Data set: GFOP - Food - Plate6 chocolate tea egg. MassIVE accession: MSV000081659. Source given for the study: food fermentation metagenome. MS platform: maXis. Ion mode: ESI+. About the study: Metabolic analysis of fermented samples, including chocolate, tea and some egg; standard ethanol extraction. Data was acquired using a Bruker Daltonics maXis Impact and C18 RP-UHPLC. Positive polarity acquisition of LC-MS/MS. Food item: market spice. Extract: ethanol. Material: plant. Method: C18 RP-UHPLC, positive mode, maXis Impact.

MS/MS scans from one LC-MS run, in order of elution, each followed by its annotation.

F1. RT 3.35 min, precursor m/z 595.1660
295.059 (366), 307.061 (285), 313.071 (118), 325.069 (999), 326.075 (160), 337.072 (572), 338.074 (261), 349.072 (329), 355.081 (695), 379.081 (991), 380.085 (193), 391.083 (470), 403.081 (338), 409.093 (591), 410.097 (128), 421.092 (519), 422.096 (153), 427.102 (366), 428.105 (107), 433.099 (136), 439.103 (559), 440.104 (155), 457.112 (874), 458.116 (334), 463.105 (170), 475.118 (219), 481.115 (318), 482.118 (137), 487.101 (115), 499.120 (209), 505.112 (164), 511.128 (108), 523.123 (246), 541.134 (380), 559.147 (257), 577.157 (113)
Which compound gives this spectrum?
C27H30O15, seen as [M+H]+. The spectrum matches Vicenin 2, c1(C2OC(CO)C(O)C(O)C2O)c(O)c(C2OC(CO)C(O)C(O)C2O)c2oc(-c3ccc(O)cc3)cc(=O)c2c1O (MSI level 2). Alternative with the same formula: 5,7-dihydroxy-3-(4-hydroxyphenyl)-6,8-bis[3,4,5-trihydroxy-6-(hydroxymethyl)oxan-2-yl]chromen-4-one (O=c1c(-c2ccc(O)cc2)coc2c(C3OC(CO)C(O)C(O)C3O)c(O)c(C3OC(CO)C(O)C(O)C3O)c(O)c12). Compound class: Phenylpropanoids and polyketides > Flavonoids.
Assigned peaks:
  541.134 C27H25O12+ (3 H2O lost)
  523.123 C27H23O11+ (H8O4 lost)
  505.112 C27H21O10+ (H10O5 lost)
  499.120 C25H23O11+ (C2H8O4 lost)
  481.115 C18H25O15+
  463.105 C18H23O14+
  457.112 C23H21O10+
  427.102 C22H19O9+
  355.081 C19H15O7+
  337.072 C19H13O6+
  325.069 C18H13O6+
  313.071 C17H13O6+
  307.061 C18H11O5+
  295.059 C17H11O5+

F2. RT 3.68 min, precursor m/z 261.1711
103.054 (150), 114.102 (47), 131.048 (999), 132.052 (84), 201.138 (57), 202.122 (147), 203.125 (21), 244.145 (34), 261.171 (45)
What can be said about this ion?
Ion C14H21N4O+, likely [M+H]+ of C14H20N4O; structure open. Likely class: Cinnamic acids and derivatives.
Assigned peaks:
  261.171 precursor
  202.122 C13H16NO+ (CH5N3 lost)
  201.138 C13H17N2+ (CH4N2O lost)
  131.048 C9H7O+
  114.102 C5H12N3+
  103.054 C8H7+
Candidates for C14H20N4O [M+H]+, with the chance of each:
  N-[4-(diaminomethylideneamino)butyl]-3-phenylprop-2-enamide, N=C(N)NCCCCNC(=O)C=Cc1ccccc1 (in silico), p=0.23
  something else, p=0.77

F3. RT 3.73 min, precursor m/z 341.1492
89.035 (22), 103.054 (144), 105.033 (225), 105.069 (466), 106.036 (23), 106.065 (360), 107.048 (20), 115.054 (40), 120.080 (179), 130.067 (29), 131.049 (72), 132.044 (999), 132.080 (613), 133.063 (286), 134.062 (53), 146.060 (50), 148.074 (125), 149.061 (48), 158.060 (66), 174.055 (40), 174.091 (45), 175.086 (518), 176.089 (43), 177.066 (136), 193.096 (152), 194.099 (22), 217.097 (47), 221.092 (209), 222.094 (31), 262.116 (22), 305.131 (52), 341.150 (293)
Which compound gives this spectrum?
Ion C19H21N2O4+, likely [M+H]+ of C19H20N2O4; structure open.
Assigned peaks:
  341.150 precursor
  221.092 C11H13N2O3+
  217.097 C12H13N2O2+
  193.096 C10H13N2O2+
  177.066 C9H9N2O2+
  175.086 C10H11N2O+
  174.091 C11H12NO+
  158.060 C10H8NO+
  146.060 C9H8NO+
  132.080 C9H10N+
  132.044 C8H6NO+
  131.049 C9H7O+
  120.080 C8H10N+
  106.065 C7H8N+
  105.069 C8H9+
  105.033 C7H5O+
  103.054 C8H7+

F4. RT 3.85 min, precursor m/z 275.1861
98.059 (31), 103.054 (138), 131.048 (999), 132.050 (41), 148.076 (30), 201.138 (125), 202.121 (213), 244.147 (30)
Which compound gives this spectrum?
Ion C15H23N4O+, likely [M+H]+ of C15H22N4O; structure open.
Assigned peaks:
  201.138 C13H17N2+ (C2H6N2O lost)
  131.048 C9H7O+
  103.054 C8H7+
Candidates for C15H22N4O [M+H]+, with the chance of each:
  CNC(=N)NCCCCNC(=O)C=Cc1ccccc1 (in silico), p=0.22
  something else, p=0.78

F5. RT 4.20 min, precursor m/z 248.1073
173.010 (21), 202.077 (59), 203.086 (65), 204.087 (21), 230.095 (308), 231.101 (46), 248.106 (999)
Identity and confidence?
Ion C17H14NO+, likely [M+H]+ of C17H13NO; structure open.
Assigned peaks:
  248.106 precursor
  230.095 C17H12N+ (H2O lost)
  203.086 C16H11+ (CH3NO lost)
  202.077 C16H10+•

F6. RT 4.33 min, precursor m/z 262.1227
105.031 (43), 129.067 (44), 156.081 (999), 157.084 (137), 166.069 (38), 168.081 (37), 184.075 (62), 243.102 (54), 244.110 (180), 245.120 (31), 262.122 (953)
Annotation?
Ion C18H16NO+, likely [M+H]+ of C18H15NO; structure open.
Assigned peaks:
  262.122 precursor
  244.110 C18H14N+ (H2O lost)
  184.075 C12H10NO+ (C6H6 lost)
  156.081 C11H10N+
Candidates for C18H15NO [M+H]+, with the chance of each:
  4-amino-2,6-diphenylphenol, Nc1cc(-c2ccccc2)c(O)c(-c2ccccc2)c1, p=0.16
  3-(2-methyl-1H-indol-3-yl)-1-phenylprop-2-en-1-one, Cc1[nH]c2ccccc2c1C=CC(=O)c1ccccc1, p=0.08
  3-(1-methylindol-3-yl)-1-phenylprop-2-en-1-one, Cn1cc(C=CC(=O)c2ccccc2)c2ccccc21, p=0.05
  something else, p=0.71

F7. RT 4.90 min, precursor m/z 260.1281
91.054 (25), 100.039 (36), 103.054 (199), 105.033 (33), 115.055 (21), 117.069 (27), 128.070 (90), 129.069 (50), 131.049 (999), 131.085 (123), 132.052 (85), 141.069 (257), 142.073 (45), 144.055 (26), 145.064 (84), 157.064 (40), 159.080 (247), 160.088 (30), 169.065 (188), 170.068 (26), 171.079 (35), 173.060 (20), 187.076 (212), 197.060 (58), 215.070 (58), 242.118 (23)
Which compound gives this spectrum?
Ion formula C15H18NO3+; adduct and structure open.
Assigned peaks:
  215.070 C13H11O3+ (C2H7N lost)
  197.060 C13H9O2+ (C2H9NO lost)
  187.076 C12H11O2+ (C3H7NO lost)
  159.080 C11H11O+
  145.064 C10H9O+
  141.069 C11H9+
  131.085 C10H11+
  131.049 C9H7O+
  129.069 C10H9+
  128.070 C6H10NO2+
  103.054 C8H7+

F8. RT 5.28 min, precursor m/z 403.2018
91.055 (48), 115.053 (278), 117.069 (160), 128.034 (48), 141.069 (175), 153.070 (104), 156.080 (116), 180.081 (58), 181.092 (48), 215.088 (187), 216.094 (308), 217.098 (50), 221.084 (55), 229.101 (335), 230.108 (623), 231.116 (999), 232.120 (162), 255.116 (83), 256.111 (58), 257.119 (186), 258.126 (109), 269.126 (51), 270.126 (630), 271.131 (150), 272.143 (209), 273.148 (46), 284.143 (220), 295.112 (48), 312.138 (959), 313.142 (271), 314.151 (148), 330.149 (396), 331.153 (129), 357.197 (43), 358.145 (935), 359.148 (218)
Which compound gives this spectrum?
Best ion formula, uncertain: C25H27N2O3+.
Assigned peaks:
  358.145 C23H20NO3+ (C2H7N lost)
  330.149 C22H20NO2+ (C3H7NO lost)
  312.138 C22H18NO+ (C3H9NO2 lost)
  295.112 C22H15O+
  284.143 C21H18N+
  272.143 C20H18N+
  270.126 C20H16N+
  258.126 C19H16N+
  257.119 C19H15N+•
  256.111 C19H14N+
  255.116 C20H15+
  231.116 C18H15+
  230.108 C18H14+•
  229.101 C18H13+
  216.094 C17H12+•
  180.081 C13H10N+
  156.080 C11H10N+
  153.070 C12H9+
  141.069 C11H9+
  128.034 C5H6NO3+
  117.069 C9H9+
  115.053 C9H7+
  91.055 C7H7+

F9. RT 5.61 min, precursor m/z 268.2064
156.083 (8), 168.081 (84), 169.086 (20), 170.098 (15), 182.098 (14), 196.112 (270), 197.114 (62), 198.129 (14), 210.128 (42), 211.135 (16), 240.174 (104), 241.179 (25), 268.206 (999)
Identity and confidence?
Ion formula C19H26N+; adduct and structure open.
Assigned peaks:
  268.206 precursor
  240.174 C17H22N+ (C2H4 lost)
  210.128 C15H16N+ (C4H10 lost)
  196.112 C14H14N+ (C5H12 lost)
  168.081 C12H10N+

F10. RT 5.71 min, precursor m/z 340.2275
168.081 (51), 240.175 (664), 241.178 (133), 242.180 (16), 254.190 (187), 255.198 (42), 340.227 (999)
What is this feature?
Formula C22H29NO2 ([M+H]+), rings plus double bonds: 9. No structure assigned.
Assigned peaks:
  340.227 precursor
  254.190 C18H24N+ (C4H6O2 lost)
  240.175 C17H22N+
  168.081 C12H10N+

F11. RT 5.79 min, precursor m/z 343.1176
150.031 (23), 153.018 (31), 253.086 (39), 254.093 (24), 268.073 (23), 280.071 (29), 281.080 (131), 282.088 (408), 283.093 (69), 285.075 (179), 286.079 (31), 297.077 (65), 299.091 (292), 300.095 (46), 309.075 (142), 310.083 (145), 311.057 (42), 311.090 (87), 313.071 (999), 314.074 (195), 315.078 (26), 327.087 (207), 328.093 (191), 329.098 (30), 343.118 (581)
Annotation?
Level 2: Scutellarein tetramethyl ether | C19H18O6 | [M+H]+ | COc1ccc(-c2cc(=O)c3c(OC)c(OC)c(OC)cc3o2)cc1. (Phenylpropanoids and polyketides / Flavonoids).
Assigned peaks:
  343.118 precursor
  328.093 C18H16O6+•
  327.087 C18H15O6+ (CH4 lost)
  313.071 C17H13O6+ (C2H6 lost)
  311.090 C18H15O5+ (CH4O lost)
  310.083 C18H14O5+•
  309.075 C18H13O5+ (CH6O lost)
  299.091 C17H15O5+ (C2H4O lost)
  285.075 C16H13O5+ (C3H6O lost)
  282.088 C17H14O4+•
  281.080 C17H13O4+ (C2H6O2 lost)
  253.086 C16H13O3+ (C3H6O3 lost)
  153.018 C7H5O4+

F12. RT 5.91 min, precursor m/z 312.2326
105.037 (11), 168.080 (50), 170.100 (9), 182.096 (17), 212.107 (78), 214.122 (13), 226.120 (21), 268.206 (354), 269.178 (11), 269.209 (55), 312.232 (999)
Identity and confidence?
Ion formula C21H30NO+; adduct and structure open.
Assigned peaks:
  312.232 precursor
  268.206 C19H26N+ (C2H4O lost)
  212.107 C14H14NO+
  182.096 C13H12N+
  168.080 C12H10N+
